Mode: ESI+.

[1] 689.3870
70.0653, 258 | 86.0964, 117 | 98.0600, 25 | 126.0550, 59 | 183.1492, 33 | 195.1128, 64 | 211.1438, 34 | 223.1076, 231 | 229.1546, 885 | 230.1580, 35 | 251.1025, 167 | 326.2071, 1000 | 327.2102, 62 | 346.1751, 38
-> Composition C34H53N6O9+; not identified further. Class: Polypeptides. Estimated probability 0.95. Elutes at 222 s.
Assigned peaks: 70.0653 = C4H8N+; 86.0964 = C5H12N+; 126.0550 = C6H8NO2+; 195.1128 = C10H15N2O2+; 223.1076 = C11H15N2O3+; 229.1546 = C11H21N2O3+; 251.1025 = C12H15N2O4+; 326.2071 = C16H28N3O4+

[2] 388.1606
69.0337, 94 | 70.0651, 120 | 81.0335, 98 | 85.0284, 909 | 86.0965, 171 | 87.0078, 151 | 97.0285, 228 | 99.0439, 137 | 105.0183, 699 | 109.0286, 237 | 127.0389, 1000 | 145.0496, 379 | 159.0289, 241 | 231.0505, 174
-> Likely formula C17H22O9 ([M+NH4]+, ion C17H26NO9+). Class: Organooxygen compounds. Estimated probability 0.99. Elutes at 224 s.
Chance of each structure for C17H22O9 [M+NH4]+: O=C(O)CC(=O)OCC1OC(OCCc2ccccc2)C(O)C(O)C1O (in silico) (0.15); something else (0.85)
Assigned peaks: 69.0337 = C4H5O+; 81.0335 = C5H5O+; 85.0284 = C4H5O2+; 87.0078 = C3H3O3+; 97.0285 = C5H5O2+; 99.0439 = C5H7O2+; 105.0183 = C3H5O4+; 109.0286 = C6H5O2+; 127.0389 = C6H7O3+; 145.0496 = C6H9O4+; 159.0289 = C6H7O5+; 231.0505 = C9H11O7+

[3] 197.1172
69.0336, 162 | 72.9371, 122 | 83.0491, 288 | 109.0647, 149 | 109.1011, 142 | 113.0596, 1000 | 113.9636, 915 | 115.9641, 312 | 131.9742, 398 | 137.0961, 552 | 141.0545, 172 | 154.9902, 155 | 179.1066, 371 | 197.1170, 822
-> Composition C11H17O3+; not identified further. Estimated probability 0.99. Elutes at 227 s.
Assigned peaks: 69.0336 = C4H5O+; 83.0491 = C5H7O+; 109.0647 = C7H9O+; 109.1011 = C8H13+; 113.0596 = C6H9O2+; 137.0961 = C9H13O+; 141.0545 = C7H9O3+; 179.1066 = C11H15O2+; 197.1170 = precursor

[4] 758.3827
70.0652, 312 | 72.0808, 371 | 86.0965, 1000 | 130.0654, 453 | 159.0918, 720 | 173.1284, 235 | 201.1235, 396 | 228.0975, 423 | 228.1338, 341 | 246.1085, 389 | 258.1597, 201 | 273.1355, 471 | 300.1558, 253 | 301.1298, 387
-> Likely formula C35H51N9O10 ([M+H]+, ion C35H52N9O10+). Class: Carboxylic acids and derivatives. Estimated probability 0.91. Elutes at 230 s.
Assigned peaks: 70.0652 = C4H8N+; 72.0808 = C4H10N+; 86.0965 = C5H12N+; 130.0654 = C9H8N+; 159.0918 = C10H11N2+; 173.1284 = C8H17N2O2+; 201.1235 = C9H17N2O3+; 228.0975 = C9H14N3O4+; 228.1338 = C10H18N3O3+; 246.1085 = C9H16N3O5+; 258.1597 = C15H20N3O+; 273.1355 = C14H17N4O2+; 301.1298 = C15H17N4O3+

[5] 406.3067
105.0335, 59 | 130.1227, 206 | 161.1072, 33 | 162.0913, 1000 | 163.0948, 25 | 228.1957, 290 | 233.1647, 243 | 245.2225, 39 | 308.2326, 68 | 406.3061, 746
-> Tentative composition C23H40N3O3+. Estimated probability 0.58. Elutes at 233 s.
Assigned peaks: 105.0335 = C7H5O+; 130.1227 = C7H16NO+; 162.0913 = C10H12NO+; 228.1957 = C13H26NO2+; 233.1647 = C14H21N2O+; 308.2326 = C17H30N3O2+; 406.3061 = precursor

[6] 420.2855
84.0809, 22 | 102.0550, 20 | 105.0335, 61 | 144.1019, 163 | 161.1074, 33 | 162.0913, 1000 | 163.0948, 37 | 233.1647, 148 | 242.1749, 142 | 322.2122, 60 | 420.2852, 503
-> Likely formula C23H37N3O4 ([M+H]+, ion C23H38N3O4+). Estimated probability 0.99. Elutes at 236 s.
Assigned peaks: 105.0335 = C7H5O+; 144.1019 = C7H14NO2+; 162.0913 = C10H12NO+; 233.1647 = C14H21N2O+; 242.1749 = C13H24NO3+; 322.2122 = C17H28N3O3+; 420.2852 = precursor

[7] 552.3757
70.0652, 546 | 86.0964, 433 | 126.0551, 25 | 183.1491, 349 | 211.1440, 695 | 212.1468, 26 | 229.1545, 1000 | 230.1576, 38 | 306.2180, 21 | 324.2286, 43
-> Likely formula C28H49N5O6 ([M+H]+, ion C28H50N5O6+). Class: Carboxylic acids and derivatives. Estimated probability 0.97. Elutes at 237 s.
Chance of each structure for C28H49N5O6 [M+H]+: CC(C)CC(N)C(=O)N1CCCC1C(=O)NC(CC(C)C)C(=O)N1CCCC1C(=O)NC(CC(C)C)C(=O)O (0.33); CCC(C)C(N)C(=O)N1CCCC1C(=O)NC(C(=O)N1CCCC1C(=O)NC(C(=O)O)C(C)CC)C(C)CC (in silico) (0.10); something else (0.57)
Assigned peaks: 70.0652 = C4H8N+; 86.0964 = C5H12N+; 183.1491 = C10H19N2O+; 211.1440 = C11H19N2O2+; 229.1545 = C11H21N2O3+; 324.2286 = C17H30N3O3+

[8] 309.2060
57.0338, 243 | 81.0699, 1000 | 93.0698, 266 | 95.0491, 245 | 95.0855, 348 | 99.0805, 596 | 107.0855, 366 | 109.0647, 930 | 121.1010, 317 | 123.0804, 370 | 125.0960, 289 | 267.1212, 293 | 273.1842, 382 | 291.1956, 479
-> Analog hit: FA 18:3;O2 | [M+H-H2O]+ | delta +15.9949 | +O. (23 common, 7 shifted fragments) That gives C18H29O4+. The formula is firmer than the structure. Elutes at 238 s.
Assigned peaks: 57.0338 = C3H5O+; 81.0699 = C6H9+; 93.0698 = C7H9+; 95.0491 = C6H7O+; 95.0855 = C7H11+; 99.0805 = C6H11O+; 107.0855 = C8H11+; 109.0647 = C7H9O+; 121.1010 = C9H13+; 123.0804 = C8H11O+; 125.0960 = C8H13O+; 291.1956 = C18H27O3+

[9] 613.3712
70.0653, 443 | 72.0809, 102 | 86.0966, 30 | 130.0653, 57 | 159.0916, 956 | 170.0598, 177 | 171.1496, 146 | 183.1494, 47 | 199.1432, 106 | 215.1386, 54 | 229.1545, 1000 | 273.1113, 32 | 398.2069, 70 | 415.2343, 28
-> Likely formula C32H48N6O6 ([M+H]+, ion C32H49N6O6+). Class: Polypeptides. Estimated probability 0.98. Elutes at 240 s.
Chance of each structure for C32H48N6O6 [M+H]+: CC(C)CC(NC(=O)C1CCCN1C(=O)C(Cc1c[nH]c2ccccc12)NC(=O)C(NC(=O)C(N)C(C)C)C(C)C)C(=O)O (in silico) (0.07); CCC(C)C(NC(=O)C1CCCN1C(=O)C(Cc1c[nH]c2ccccc12)NC(=O)C(NC(=O)C(N)C(C)C)C(C)C)C(=O)O (in silico) (0.06); something else (0.87)
Assigned peaks: 70.0653 = C4H8N+; 72.0809 = C4H10N+; 130.0653 = C9H8N+; 159.0916 = C10H11N2+; 170.0598 = C11H8NO+; 171.1496 = C9H19N2O+; 183.1494 = C10H19N2O+; 199.1432 = C10H19N2O2+; 215.1386 = C10H19N2O3+; 229.1545 = C11H21N2O3+; 398.2069 = C22H28N3O4+

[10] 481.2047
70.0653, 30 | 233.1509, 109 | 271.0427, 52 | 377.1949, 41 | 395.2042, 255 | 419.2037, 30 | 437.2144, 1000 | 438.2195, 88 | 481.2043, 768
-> Likely formula C22H34O10 ([M+Na]+, ion C22H34NaO10+). Estimated probability 0.95. Elutes at 241 s.
Assigned peaks: 233.1509 = C13H22NaO2+; 271.0427 = C9H12NaO8+; 377.1949 = C21H29O6+; 395.2042 = C19H32NaO7+; 437.2144 = C21H34NaO8+; 481.2043 = precursor

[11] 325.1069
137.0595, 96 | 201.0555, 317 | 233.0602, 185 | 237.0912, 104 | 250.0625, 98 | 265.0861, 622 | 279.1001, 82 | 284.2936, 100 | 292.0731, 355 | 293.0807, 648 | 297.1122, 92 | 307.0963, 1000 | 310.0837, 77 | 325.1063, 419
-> Composition C19H17O5+; not identified further. Estimated probability 1.00. Elutes at 252 s.
Assigned peaks: 137.0595 = C8H9O2+; 201.0555 = C12H9O3+; 233.0602 = C16H9O2+; 237.0912 = C16H13O2+; 265.0861 = C17H13O3+; 292.0731 = C18H12O4+•; 293.0807 = C18H13O4+; 297.1122 = C18H17O4+; 307.0963 = C19H15O4+; 325.1063 = precursor

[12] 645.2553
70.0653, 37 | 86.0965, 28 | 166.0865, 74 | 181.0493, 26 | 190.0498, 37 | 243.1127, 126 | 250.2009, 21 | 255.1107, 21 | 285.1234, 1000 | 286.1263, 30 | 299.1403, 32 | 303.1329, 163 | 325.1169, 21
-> Composition C34H37N4O9+; not identified further. Estimated probability 0.93. Elutes at 253 s.
Assigned peaks: 166.0865 = C9H12NO2+; 243.1127 = C14H15N2O2+; 285.1234 = C16H17N2O3+; 303.1329 = C16H19N2O4+

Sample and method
Organism listed for the study: Mammalia
Acquired on: Q Exactive
Sample: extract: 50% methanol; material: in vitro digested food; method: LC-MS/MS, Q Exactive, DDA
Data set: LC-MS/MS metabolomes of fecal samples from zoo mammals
